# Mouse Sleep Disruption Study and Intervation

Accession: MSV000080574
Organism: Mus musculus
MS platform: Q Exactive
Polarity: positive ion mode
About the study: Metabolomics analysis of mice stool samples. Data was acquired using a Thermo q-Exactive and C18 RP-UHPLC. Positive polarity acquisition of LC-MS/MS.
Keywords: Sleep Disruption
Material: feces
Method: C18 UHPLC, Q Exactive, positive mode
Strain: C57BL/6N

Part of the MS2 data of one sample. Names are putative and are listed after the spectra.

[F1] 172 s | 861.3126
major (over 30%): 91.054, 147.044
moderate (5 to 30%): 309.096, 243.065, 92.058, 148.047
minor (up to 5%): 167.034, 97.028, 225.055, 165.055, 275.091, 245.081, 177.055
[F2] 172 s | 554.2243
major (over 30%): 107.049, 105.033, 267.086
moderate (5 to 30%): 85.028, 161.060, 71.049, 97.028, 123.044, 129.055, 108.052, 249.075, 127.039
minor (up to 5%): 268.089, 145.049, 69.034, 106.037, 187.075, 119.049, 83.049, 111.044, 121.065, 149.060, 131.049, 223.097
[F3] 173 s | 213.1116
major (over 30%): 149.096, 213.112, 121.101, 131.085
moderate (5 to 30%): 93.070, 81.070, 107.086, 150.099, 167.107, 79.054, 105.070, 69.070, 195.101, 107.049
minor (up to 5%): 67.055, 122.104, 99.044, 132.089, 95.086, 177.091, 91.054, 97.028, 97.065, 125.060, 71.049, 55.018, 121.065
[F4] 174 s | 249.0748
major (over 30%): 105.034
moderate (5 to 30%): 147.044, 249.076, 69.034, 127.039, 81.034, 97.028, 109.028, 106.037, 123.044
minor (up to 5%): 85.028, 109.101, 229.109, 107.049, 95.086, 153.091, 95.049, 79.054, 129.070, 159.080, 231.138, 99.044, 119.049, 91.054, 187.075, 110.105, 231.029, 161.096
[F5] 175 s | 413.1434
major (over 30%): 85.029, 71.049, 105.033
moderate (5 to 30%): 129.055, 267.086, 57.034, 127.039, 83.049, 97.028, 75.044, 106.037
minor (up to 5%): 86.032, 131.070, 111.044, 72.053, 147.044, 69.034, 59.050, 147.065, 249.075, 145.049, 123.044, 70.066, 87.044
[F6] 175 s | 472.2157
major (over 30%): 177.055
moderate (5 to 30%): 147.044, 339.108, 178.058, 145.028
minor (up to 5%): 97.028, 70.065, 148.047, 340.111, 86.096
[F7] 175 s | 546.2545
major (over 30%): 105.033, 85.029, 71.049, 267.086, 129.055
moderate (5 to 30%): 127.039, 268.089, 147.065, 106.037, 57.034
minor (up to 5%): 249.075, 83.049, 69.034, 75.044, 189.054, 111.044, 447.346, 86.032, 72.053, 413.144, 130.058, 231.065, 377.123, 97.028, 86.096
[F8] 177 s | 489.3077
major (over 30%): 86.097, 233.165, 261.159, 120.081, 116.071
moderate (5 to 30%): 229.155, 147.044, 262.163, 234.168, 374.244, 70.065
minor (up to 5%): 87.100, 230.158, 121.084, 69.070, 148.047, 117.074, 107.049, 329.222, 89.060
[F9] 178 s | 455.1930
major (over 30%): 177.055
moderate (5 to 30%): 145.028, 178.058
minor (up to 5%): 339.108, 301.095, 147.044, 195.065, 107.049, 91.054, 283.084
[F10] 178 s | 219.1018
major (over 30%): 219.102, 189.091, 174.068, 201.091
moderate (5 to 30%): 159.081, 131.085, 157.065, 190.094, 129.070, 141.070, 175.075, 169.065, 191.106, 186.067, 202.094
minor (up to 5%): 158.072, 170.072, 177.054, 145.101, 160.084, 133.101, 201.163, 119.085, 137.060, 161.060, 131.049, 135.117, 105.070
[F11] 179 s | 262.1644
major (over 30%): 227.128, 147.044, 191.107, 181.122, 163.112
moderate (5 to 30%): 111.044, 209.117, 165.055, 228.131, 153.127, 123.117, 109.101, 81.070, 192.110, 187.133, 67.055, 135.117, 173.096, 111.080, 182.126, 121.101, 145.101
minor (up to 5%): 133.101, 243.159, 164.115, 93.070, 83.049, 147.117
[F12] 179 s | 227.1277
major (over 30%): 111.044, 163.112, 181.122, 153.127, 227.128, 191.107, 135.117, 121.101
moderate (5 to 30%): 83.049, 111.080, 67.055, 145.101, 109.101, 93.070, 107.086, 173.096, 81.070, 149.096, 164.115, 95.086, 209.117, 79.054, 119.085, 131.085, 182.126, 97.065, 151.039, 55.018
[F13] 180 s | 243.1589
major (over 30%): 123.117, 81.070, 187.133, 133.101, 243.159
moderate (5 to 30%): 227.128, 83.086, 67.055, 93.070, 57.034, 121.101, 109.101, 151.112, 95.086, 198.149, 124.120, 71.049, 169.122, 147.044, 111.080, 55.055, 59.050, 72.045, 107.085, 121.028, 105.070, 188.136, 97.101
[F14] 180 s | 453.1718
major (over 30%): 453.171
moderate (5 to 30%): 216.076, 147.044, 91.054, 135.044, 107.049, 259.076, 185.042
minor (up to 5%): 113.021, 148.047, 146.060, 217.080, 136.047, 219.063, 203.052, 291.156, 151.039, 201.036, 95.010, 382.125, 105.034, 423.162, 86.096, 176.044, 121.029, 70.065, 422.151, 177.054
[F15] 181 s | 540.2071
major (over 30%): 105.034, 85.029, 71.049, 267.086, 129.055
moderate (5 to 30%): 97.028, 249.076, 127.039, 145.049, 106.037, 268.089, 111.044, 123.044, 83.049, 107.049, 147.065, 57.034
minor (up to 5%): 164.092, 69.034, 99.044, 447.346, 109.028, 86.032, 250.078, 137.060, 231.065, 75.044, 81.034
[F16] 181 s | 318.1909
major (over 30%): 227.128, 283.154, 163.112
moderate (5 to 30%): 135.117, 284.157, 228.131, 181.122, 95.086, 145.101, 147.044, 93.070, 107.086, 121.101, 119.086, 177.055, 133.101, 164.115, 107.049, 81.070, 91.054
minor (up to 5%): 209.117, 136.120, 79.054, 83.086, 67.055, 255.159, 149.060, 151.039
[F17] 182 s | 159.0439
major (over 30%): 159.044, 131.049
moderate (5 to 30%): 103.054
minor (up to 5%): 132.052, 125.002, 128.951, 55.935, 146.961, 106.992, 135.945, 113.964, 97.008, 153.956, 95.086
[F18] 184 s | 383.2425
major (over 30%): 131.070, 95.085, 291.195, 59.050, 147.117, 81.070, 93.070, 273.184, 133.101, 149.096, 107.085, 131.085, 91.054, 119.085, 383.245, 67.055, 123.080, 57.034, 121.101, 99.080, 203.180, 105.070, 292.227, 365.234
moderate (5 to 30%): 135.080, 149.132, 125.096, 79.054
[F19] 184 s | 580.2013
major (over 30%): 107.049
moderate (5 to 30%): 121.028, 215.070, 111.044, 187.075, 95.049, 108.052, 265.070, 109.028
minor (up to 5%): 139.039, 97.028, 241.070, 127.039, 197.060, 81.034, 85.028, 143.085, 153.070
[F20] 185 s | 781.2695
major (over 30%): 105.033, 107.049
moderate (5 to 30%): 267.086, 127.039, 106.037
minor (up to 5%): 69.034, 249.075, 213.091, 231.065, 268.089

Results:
F1 (861.3126): Unknown.
F2 (554.2243): Likely formula C26H32O12 ([M+NH4]+, ion C26H36NO12+). Likely class: Organooxygen compounds.
Annotated peaks: 69.034 C4H5O+; 71.049 C4H7O+; 85.028 C4H5O2+; 97.028 C5H5O2+; 105.033 C7H5O+; 107.049 C7H7O+; 123.044 C7H7O2+; 127.039 C6H7O3+; 129.055 C6H9O3+; 145.049 C6H9O4+; 161.060 C10H9O2+; 249.075 C13H13O5+; 267.086 C13H15O6+
F3 (213.1116): Likely formula C11H16O4 ([M+H]+, ion C11H17O4+).
Annotated peaks: 67.055 C5H7+; 69.070 C5H9+; 79.054 C6H7+; 81.070 C6H9+; 93.070 C7H9+; 99.044 C5H7O2+; 105.070 C8H9+; 107.049 C7H7O+; 107.086 C8H11+; 121.101 C9H13+ (loss of C2H4O4); 131.085 C10H11+ (loss of CH6O4); 149.096 C10H13O+ (loss of CH2O2 + H2O); 167.107 C10H15O2+ (loss of CH2O2); 195.101 C11H15O3+ (loss of H2O); 213.112 precursor
F4 (249.0748): Composition C13H13O5+; not identified further.
Ranked candidates: 0.16 O=C(OC1C2OCC(O2)C2OC21)c1ccccc1 as [M+H]+; 0.14 O=C(OC1COC2C(=O)COC12)c1ccccc1 as [M+H]+; 0.05 O=C(OC1C(O)C2COC(O2)C1O)c1ccccc1 as [M+H-H2O]+; 0.03 O=C(OC1C2COC(O2)C2OC12)c1ccccc1 as [M+H]+ (in silico); 0.62 something else
Annotated peaks: 69.034 C4H5O+; 81.034 C5H5O+; 97.028 C5H5O2+; 105.034 C7H5O+; 109.028 C6H5O2+; 123.044 C7H7O2+; 127.039 C6H7O3+; 147.044 C9H7O2+; 249.076 precursor
F5 (413.1434): Composition C19H25O10+; not identified further. (p = 0.96).
Annotated peaks: 57.034 C3H5O+; 71.049 C4H7O+; 75.044 C3H7O2+; 83.049 C5H7O+; 85.029 C4H5O2+; 97.028 C5H5O2+; 105.033 C7H5O+; 127.039 C6H7O3+; 129.055 C6H9O3+; 267.086 C13H15O6+
F6 (472.2157): Likely formula C22H30O10 ([M+NH4]+, ion C22H34NO10+). Likely class: Cinnamic acids and derivatives.
Ranked candidates for C22H30O10 [M+NH4]+: 0.15 COc1cc(C=CC(=O)OCC2OC(OC3CCCCC3O)C(O)C(O)C2O)ccc1O (in silico); 0.85 something else
Annotated peaks: 145.028 C9H5O2+; 147.044 C9H7O2+; 177.055 C10H9O3+; 339.108 C16H19O8+
F7 (546.2545): Likely formula C25H36O12 ([M+NH4]+, ion C25H40NO12+). (p = 0.93).
Annotated peaks: 57.034 C3H5O+; 71.049 C4H7O+; 83.049 C5H7O+; 85.029 C4H5O2+; 105.033 C7H5O+; 127.039 C6H7O3+; 129.055 C6H9O3+; 147.065 C6H11O4+; 249.075 C13H13O5+; 267.086 C13H15O6+
F8 (489.3077): Likely formula C26H40N4O5 ([M+H]+, ion C26H41N4O5+). Likely class: Polypeptides. (p = 0.97).
Ranked candidates for C26H40N4O5 [M+H]+: 0.09 CCC(C)C(N)C(=O)NC(Cc1ccccc1)C(=O)NC(C(=O)N1CCCC1C(=O)O)C(C)CC (in silico); 0.03 CCC(C)C(N)C(=O)NC(Cc1ccccc1)C(=O)NC(CC(C)C)C(=O)N1CCCC1C(=O)O (in silico); 0.03 CCC(C)C(NC(=O)C(Cc1ccccc1)NC(=O)C(N)CC(C)C)C(=O)N1CCCC1C(=O)O (in silico); 0.85 something else
Annotated peaks: 70.065 C4H8N+; 86.097 C5H12N+; 116.071 C5H10NO2+; 120.081 C8H10N+; 147.044 C9H7O2+; 229.155 C11H21N2O3+; 233.165 C14H21N2O+; 261.159 C15H21N2O2+; 374.244 C21H32N3O3+
F9 (455.1930): Likely formula C22H30O10 ([M+H]+, ion C22H31O10+). Likely class: Cinnamic acids and derivatives. (p = 0.91).
Ranked candidates for C22H30O10 [M+H]+: 0.17 COc1cc(C=CC(=O)OCC2OC(OC3CCCCC3O)C(O)C(O)C2O)ccc1O (in silico); 0.83 something else
Annotated peaks: 145.028 C9H5O2+; 177.055 C10H9O3+; 339.108 C16H19O8+
F10 (219.1018): Composition C13H15O3+; not identified further.
Annotated peaks: 129.070 C10H9+ (loss of C3H6O3); 131.085 C10H11+ (loss of C3H4O3); 141.070 C11H9+ (loss of C2H6O3); 145.101 C11H13+ (loss of C2H2O3); 157.065 C11H9O+ (loss of C2H6O2); 159.081 C11H11O+ (loss of C2H4O2); 169.065 C12H9O+ (loss of CH6O2); 174.068 C11H10O2+•; 175.075 C11H11O2+ (loss of C2H4O); 177.054 C10H9O3+ (loss of C3H6); 189.091 C12H13O2+ (loss of CH2O); 191.106 C12H15O2+ (loss of CO); 201.091 C13H13O2+ (loss of H2O); 219.102 precursor
F11 (262.1644): Likely formula C12H20O5 ([M+NH4]+, ion C12H24NO5+). (p = 0.96).
Ranked candidates for C12H20O5 [M+NH4]+: 0.30 4-Oxododecanedioic acid, O=C(O)CCCCCCCC(=O)CCC(=O)O; 0.04 6-Oxododecanedioic acid, O=C(O)CCCCCC(=O)CCCCC(=O)O; 0.66 something else
Annotated peaks: 67.055 C5H7+; 81.070 C6H9+; 93.070 C7H9+; 109.101 C8H13+; 111.044 C6H7O2+; 111.080 C7H11O+; 121.101 C9H13+; 123.117 C9H15+; 133.101 C10H13+; 135.117 C10H15+; 145.101 C11H13+; 153.127 C10H17O+; 163.112 C11H15O+ (loss of CH9NO4); 173.096 C12H13O+ (loss of H11NO4); 181.122 C11H17O2+ (loss of CH7NO3); 187.133 C10H19O3+ (loss of C2H5NO2); 191.107 C12H15O2+ (loss of H9NO3); 209.117 C12H17O3+ (loss of 2 H2O + NH3); 227.128 C12H19O4+ (loss of H2O + NH3)
F12 (227.1277): Composition C12H19O4+; not identified further. May be an in-source fragment. (p = 1.00).
Annotated peaks: 55.018 C3H3O+; 67.055 C5H7+; 79.054 C6H7+; 81.070 C6H9+; 83.049 C5H7O+; 93.070 C7H9+; 95.086 C7H11+; 97.065 C6H9O+; 107.086 C8H11+; 109.101 C8H13+; 111.044 C6H7O2+; 111.080 C7H11O+; 119.085 C9H11+; 121.101 C9H13+; 131.085 C10H11+ (loss of C2H8O4); 135.117 C10H15+ (loss of C2H4O4); 145.101 C11H13+ (loss of CH6O4); 149.096 C10H13O+ (loss of C2H6O3); 153.127 C10H17O+ (loss of C2H2O3); 163.112 C11H15O+ (loss of CH2O2 + H2O); 173.096 C12H13O+ (loss of 3 H2O); 181.122 C11H17O2+ (loss of CH2O2); 191.107 C12H15O2+ (loss of 2 H2O); 209.117 C12H17O3+ (loss of H2O); 227.128 precursor
F13 (243.1589): Likely formula C13H22O4 ([M+H]+, ion C13H23O4+).
Annotated peaks: 55.055 C4H7+; 57.034 C3H5O+; 59.050 C3H7O+; 67.055 C5H7+; 71.049 C4H7O+; 81.070 C6H9+; 83.086 C6H11+; 93.070 C7H9+; 95.086 C7H11+; 97.101 C7H13+; 105.070 C8H9+; 107.085 C8H11+; 109.101 C8H13+; 111.080 C7H11O+; 121.028 C7H5O2+; 121.101 C9H13+; 123.117 C9H15+; 133.101 C10H13+; 151.112 C10H15O+ (loss of C3H8O3); 169.122 C10H17O2+ (loss of C3H6O2); 187.133 C10H19O3+ (loss of C3H4O); 227.128 C12H19O4+ (loss of CH4); 243.159 precursor
F14 (453.1718): Likely formula C20H30O10 ([M+Na]+, ion C20H30NaO10+).
Ranked candidates for C20H30O10 [M+Na]+: 0.09 COCC=Cc1ccc(OC(CO)COC2OC(CO)C(O)C(O)C2O)c(OC)c1; 0.06 C=CCc1cc(OC)c(OC(CO)COC2OC(CO)C(O)C(O)C2O)c(OC)c1 (in silico); 0.85 something else
Annotated peaks: 91.054 C7H7+; 95.010 C3H4NaO2+; 105.034 C7H5O+; 107.049 C7H7O+; 113.021 C3H6NaO3+; 121.029 C7H5O2+; 135.044 C8H7O2+; 147.044 C9H7O2+; 151.039 C8H7O3+; 177.054 C10H9O3+; 185.042 C6H10NaO5+; 201.036 C6H10NaO6+; 203.052 C6H12NaO6+; 216.076 C11H13NaO3+•; 219.063 C10H12NaO4+; 291.156 C15H24NaO4+; 423.162 C19H28NaO9+ (loss of CH2O); 453.171 precursor
F15 (540.2071): Likely formula C25H30O12 ([M+NH4]+, ion C25H34NO12+). Likely class: Organooxygen compounds. (p = 1.00).
Annotated peaks: 57.034 C3H5O+; 69.034 C4H5O+; 71.049 C4H7O+; 83.049 C5H7O+; 85.029 C4H5O2+; 97.028 C5H5O2+; 105.034 C7H5O+; 107.049 C7H7O+; 111.044 C6H7O2+; 123.044 C7H7O2+; 127.039 C6H7O3+; 129.055 C6H9O3+; 145.049 C6H9O4+; 147.065 C6H11O4+; 164.092 C6H14NO4+; 249.076 C13H13O5+; 267.086 C13H15O6+
F16 (318.1909): Likely formula C15H24O6 ([M+NH4]+, ion C15H28NO6+). (p = 0.96).
Annotated peaks: 81.070 C6H9+; 91.054 C7H7+; 93.070 C7H9+; 95.086 C7H11+; 107.049 C7H7O+; 107.086 C8H11+; 119.086 C9H11+; 121.101 C9H13+; 133.101 C10H13+; 135.117 C10H15+; 145.101 C11H13+; 147.044 C9H7O2+; 163.112 C11H15O+; 181.122 C11H17O2+; 209.117 C12H17O3+; 227.128 C12H19O4+ (loss of C3H9NO2); 283.154 C15H23O5+ (loss of H2O + NH3)
F17 (159.0439): Composition C10H7O2+; not identified further. (p = 0.99).
Ranked candidates for C10H6O2 [M+H]+: 0.35 1,2-Naphthoquinone, O=C1C=Cc2ccccc2C1=O; 0.11 1,4-Naphthoquinone, O=C1C=CC(=O)c2ccccc21; 0.09 azulene-1,5-dione, O=C1C=Cc2cc(=O)cccc21; 0.03 3-methylideneindene-1,2-dione, C=C1C(=O)C(=O)c2ccccc21; 0.42 something else
Annotated peaks: 103.054 C8H7+ (loss of C2O2); 131.049 C9H7O+ (loss of CO); 159.044 precursor
F18 (383.2425): The ion is best explained as C21H35O6+.
Annotated peaks: 57.034 C3H5O+; 59.050 C3H7O+; 67.055 C5H7+; 79.054 C6H7+; 81.070 C6H9+; 91.054 C7H7+; 93.070 C7H9+; 95.085 C7H11+; 99.080 C6H11O+; 105.070 C8H9+; 107.085 C8H11+; 119.085 C9H11+; 121.101 C9H13+; 123.080 C8H11O+; 125.096 C8H13O+; 131.070 C6H11O3+; 131.085 C10H11+; 133.101 C10H13+; 135.080 C9H11O+; 147.117 C11H15+; 149.096 C10H13O+; 149.132 C11H17+; 203.180 C15H23+; 273.184 C18H25O2+; 291.195 C18H27O3+ (loss of C3H8O3); 365.234 C21H33O5+ (loss of H2O); 383.245 precursor
F19 (580.2013): Likely formula C27H30O13 ([M+NH4]+, ion C27H34NO13+). Likely class: Organooxygen compounds.
Annotated peaks: 95.049 C6H7O+; 97.028 C5H5O2+; 107.049 C7H7O+; 109.028 C6H5O2+; 111.044 C6H7O2+; 121.028 C7H5O2+; 139.039 C7H7O3+; 187.075 C12H11O2+; 215.070 C13H11O3+; 265.070 C13H13O6+
F20 (781.2695): Composition C40H45O16+; not identified further.
Ranked candidates for C20H22O8 [2M+H]+: 0.17 populin, O=C(OCC1OC(Oc2ccccc2CO)C(O)C(O)C1O)c1ccccc1; 0.83 something else
Annotated peaks: 69.034 C4H5O+; 105.033 C7H5O+; 107.049 C7H7O+; 127.039 C6H7O3+; 249.075 C13H13O5+; 267.086 C13H15O6+
